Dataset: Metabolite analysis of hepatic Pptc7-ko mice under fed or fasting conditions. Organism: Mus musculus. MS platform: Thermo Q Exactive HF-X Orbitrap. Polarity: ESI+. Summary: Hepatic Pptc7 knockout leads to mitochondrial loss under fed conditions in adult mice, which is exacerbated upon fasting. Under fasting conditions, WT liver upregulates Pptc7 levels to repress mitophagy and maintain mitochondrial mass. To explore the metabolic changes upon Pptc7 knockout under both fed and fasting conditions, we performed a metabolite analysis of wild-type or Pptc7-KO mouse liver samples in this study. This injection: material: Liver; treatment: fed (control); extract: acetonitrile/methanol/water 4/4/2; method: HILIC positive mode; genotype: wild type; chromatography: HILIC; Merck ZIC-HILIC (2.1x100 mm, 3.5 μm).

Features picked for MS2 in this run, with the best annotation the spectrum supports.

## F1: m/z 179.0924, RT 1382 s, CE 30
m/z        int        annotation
95.061     12         C5H7N2+ (loss of C3H4N2O)
97.040     5          C4H5N2O+ (loss of C4H6N2)
110.072    2
120.056    3
137.082    100        C6H9N4+ (loss of C2H2O)
138.066    3
161.082    3
179.093    24         precursor
Result: Ion formula C8H11N4O+; adduct and structure open.

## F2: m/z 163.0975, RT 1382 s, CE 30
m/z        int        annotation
54.035     34         C3H4N+
81.045     44         C4H5N2+ (loss of C4H6N2)
82.053     19
95.061     4
122.071    100        C6H8N3+ (loss of C2H3N)
123.079    23         C6H9N3+•
136.087    25         C7H10N3+ (loss of HCN)
140.082    12
163.098    71         precursor
Result: Ion formula C8H11N4+; adduct and structure open.

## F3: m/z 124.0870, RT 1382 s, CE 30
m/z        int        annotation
64.084     1
66.034     1          C4H4N+ (loss of C2H6N2)
71.027     1
83.061     9          C4H7N2+ (loss of C2H3N)
85.956     1
107.060    2          C6H7N2+ (loss of NH3)
121.136    1
124.087    100        precursor
Result: Ion formula C6H10N3+; adduct and structure open.

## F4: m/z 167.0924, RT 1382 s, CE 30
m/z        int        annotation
83.061     5          C4H7N2+ (loss of C3H4N2O)
107.061    4          C6H7N2+ (loss of CH4N2O)
120.081    2
124.087    100        C6H10N3+ (loss of HNCO)
125.071    6          C6H9N2O+ (loss of CH2N2)
125.082    50         C5H9N4+ (loss of C2H2O)
148.087    6
149.082    9          C7H9N4+ (loss of H2O)
Result: Ion formula C7H11N4O+; adduct and structure open.

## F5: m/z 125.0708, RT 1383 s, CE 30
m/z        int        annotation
83.061     100        C4H7N2+ (loss of C2H2O)
84.045     30         C4H6NO+ (loss of C2H3N)
84.056     38
84.064     25
97.076     8          C5H9N2+ (loss of CO)
107.061    4          C6H7N2+ (loss of H2O)
108.045    8          C6H6NO+ (loss of NH3)
108.064    5
108.068    3
125.071    52         precursor
Result: C6H9N2O+; most likely C6H8N2O as [M+H]+. No structure assigned.
Ranked candidates for C6H8N2O [M+H]+: 2,5-dimethyl-1H-pyrimidin-6-one, Cc1ncc(C)c(=O)[nH]1 (0.10) | 2,6-dimethyl-5H-pyrimidin-4-one, CC1=NC(C)=NC(=O)C1 (0.07) | none of these (0.83)

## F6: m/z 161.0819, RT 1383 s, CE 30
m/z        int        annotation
68.050     10         C4H6N+ (loss of C4H3N3)
79.030     11         C4H3N2+ (loss of C4H6N2)
93.045     18         C5H5N2+ (loss of C3H4N2)
95.061     5          C5H7N2+ (loss of C3H2N2)
96.045     4
119.061    6          C7H7N2+ (loss of CH2N2)
120.056    78         C6H6N3+ (loss of C2H3N)
121.064    23         C6H7N3+•
134.071    10         C7H8N3+ (loss of HCN)
161.082    100        precursor
Result: Ion formula C8H9N4+; adduct and structure open.

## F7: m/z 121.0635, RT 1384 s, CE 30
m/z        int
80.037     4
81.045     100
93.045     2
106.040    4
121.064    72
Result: Unassigned.

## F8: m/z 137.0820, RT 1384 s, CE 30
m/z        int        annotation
55.030     7          C2H3N2+ (loss of C4H6N2)
55.042     15
68.050     13         C4H6N+ (loss of C2H3N3)
69.045     8          C3H5N2+ (loss of C3H4N2)
81.045     5          C4H5N2+ (loss of C2H4N2)
95.061     20         C5H7N2+ (loss of CH2N2)
96.056     21         C4H6N3+ (loss of C2H3N)
109.076    5
110.071    9          C5H8N3+ (loss of HCN)
137.082    100        precursor
Result: Ion formula C6H9N4+; adduct and structure open.

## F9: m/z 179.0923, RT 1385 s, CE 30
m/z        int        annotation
56.014     5          C2H2NO+
95.061     14         C5H7N2+ (loss of C3H4N2O)
97.040     9          C4H5N2O+ (loss of C4H6N2)
120.056    3
137.082    100        C6H9N4+ (loss of C2H2O)
138.066    3
161.082    3
179.093    23         precursor
Result: Ion formula C8H11N4O+; adduct and structure open.

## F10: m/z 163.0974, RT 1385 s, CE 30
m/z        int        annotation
54.035     45         C3H4N+
81.045     59         C4H5N2+ (loss of C4H6N2)
82.053     28
95.061     3
122.048    4
122.071    100        C6H8N3+ (loss of C2H3N)
123.079    30         C6H9N3+•
136.087    23         C7H10N3+ (loss of HCN)
140.082    6
163.098    61         precursor
Result: Ion formula C8H11N4+; adduct and structure open.

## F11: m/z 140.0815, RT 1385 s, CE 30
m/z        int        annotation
54.998     3
57.045     8          C2H5N2+ (loss of C4H5NO)
58.029     26         C2H4NO+ (loss of C4H6N2)
71.061     3
77.973     3
95.061     3
98.072     100        C4H8N3+ (loss of C2H2O)
99.056     21         C4H7N2O+ (loss of C2H3N)
122.071    69         C6H8N3+ (loss of H2O)
140.082    59         precursor
Result: C6H10N3O+; most likely C6H9N3O as [M+H]+. No structure assigned. Likely class: Organonitrogen compounds.
Ranked candidates for C6H9N3O [M+H]+: N-(1-methylpyrazol-4-yl)acetamide, CC(=O)Nc1cnn(C)c1 (0.07) | N-(2-methyl-1H-imidazol-5-yl)acetamide, CC(=O)Nc1cnc(C)[nH]1 (0.06) | none of these (0.87)

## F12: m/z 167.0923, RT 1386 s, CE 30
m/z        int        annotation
67.030     3
83.061     2
84.056     2
107.061    4
124.087    58         C6H10N3+ (loss of HNCO)
125.082    100        C5H9N4+ (loss of C2H2O)
148.087    5
149.082    18         C7H9N4+ (loss of H2O)
Result: C7H11N4O+; most likely C7H10N4O as [M+H]+. No structure assigned.
Ranked candidates for C7H10N4O [M+H]+: N-(2-amino-6-methylpyrimidin-4-yl)acetamide, CC(=O)Nc1cc(C)nc(N)n1 (0.29) | CC(=O)Nc1nc(C)nc(C)n1 (in silico) (0.05) | none of these (0.66)

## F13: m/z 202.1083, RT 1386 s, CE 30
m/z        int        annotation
120.056    7          C6H6N3+ (loss of C4H6N2)
161.082    100        C8H9N4+ (loss of C2H3N)
179.092    6
202.108    11         precursor
Result: Ion formula C10H12N5+; adduct and structure open.

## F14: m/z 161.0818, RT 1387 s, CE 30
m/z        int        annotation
68.050     17         C4H6N+ (loss of C4H3N3)
79.030     12         C4H3N2+ (loss of C4H6N2)
93.045     28         C5H5N2+ (loss of C3H4N2)
95.061     9          C5H7N2+ (loss of C3H2N2)
96.045     8
119.060    11         C7H7N2+ (loss of CH2N2)
120.056    77         C6H6N3+ (loss of C2H3N)
121.064    23         C6H7N3+•
134.071    11         C7H8N3+ (loss of HCN)
161.082    100        precursor
Result: Ion formula C8H9N4+; adduct and structure open.

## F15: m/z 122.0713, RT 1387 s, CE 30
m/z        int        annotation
54.034     6          C3H4N+ (loss of C3H4N2)
68.050     3          C4H6N+ (loss of C2H2N2)
80.037     1
81.045     14         C4H5N2+ (loss of C2H3N)
82.049     2
82.053     2
95.061     10         C5H7N2+ (loss of HCN)
96.045     1
105.045    2          C6H5N2+ (loss of NH3)
122.071    100        precursor
Result: Ion formula C6H8N3+; adduct and structure open.

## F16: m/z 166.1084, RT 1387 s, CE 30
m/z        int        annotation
67.030     4
84.056     3
107.061    3
124.087    39         C6H10N3+ (loss of CH2N2)
125.082    100        C5H9N4+ (loss of C2H3N)
148.087    3
149.082    19         C7H9N4+ (loss of NH3)
166.109    38         precursor
Result: Ion formula C7H12N5+; adduct and structure open.

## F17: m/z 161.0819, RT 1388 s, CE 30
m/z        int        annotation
72.081     16
73.029     7
115.039    9
119.043    10
119.048    17         C6H5N3+•
119.060    8          C7H7N2+ (loss of CH2N2)
120.056    100        C6H6N3+ (loss of C2H3N)
133.063    39         C7H7N3+•
138.066    30
159.066    21
Result: Ion formula C8H9N4+; adduct and structure open.

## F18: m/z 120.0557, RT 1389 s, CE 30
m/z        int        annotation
52.019     3          C3H2N+ (loss of C3H4N2)
66.034     2          C4H4N+ (loss of C2H2N2)
68.050     2
79.030     14         C4H3N2+ (loss of C2H3N)
80.037     1
93.045     27         C5H5N2+ (loss of HCN)
111.055    1
120.056    100        precursor
Result: Ion formula C6H6N3+; adduct and structure open.

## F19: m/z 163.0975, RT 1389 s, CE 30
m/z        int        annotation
54.035     62         C3H4N+
81.045     77         C4H5N2+ (loss of C4H6N2)
82.053     35
95.061     3
122.048    4
122.071    100        C6H8N3+ (loss of C2H3N)
123.079    35         C6H9N3+•
136.087    18         C7H10N3+ (loss of HCN)
140.082    4
163.098    62         precursor
Result: Ion formula C8H11N4+; adduct and structure open.

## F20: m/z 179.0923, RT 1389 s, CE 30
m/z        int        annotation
56.014     9          C2H2NO+
95.061     16         C5H7N2+ (loss of C3H4N2O)
97.040     12         C4H5N2O+ (loss of C4H6N2)
120.056    3
137.082    100        C6H9N4+ (loss of C2H2O)
161.082    4
179.093    22         precursor
Result: Ion formula C8H11N4O+; adduct and structure open.
